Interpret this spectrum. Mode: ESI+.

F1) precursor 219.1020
219.102 : 1000 [C13H15O3+ (precursor)]
133.102 : 923 [C10H13+ (C3H2O3 lost)]
189.092 : 755 [C12H13O2+ (CH2O lost)]
105.071 : 482 [C8H9+]
174.068 : 465 [C11H10O2+•]
131.086 : 457 [C10H11+ (C3H4O3 lost)]
159.117 : 388
201.091 : 322 [C13H13O2+ (H2O lost)]
81.071 : 239 [C6H9+]
91.055 : 237 [C7H7+]
Composition C13H15O3+; not identified further. Estimated probability 1.00. RT = 9.6 min

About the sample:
Source: Cyrtopodium glutiniferum
Mass spectrometer: Q Exactive Plus
Preparation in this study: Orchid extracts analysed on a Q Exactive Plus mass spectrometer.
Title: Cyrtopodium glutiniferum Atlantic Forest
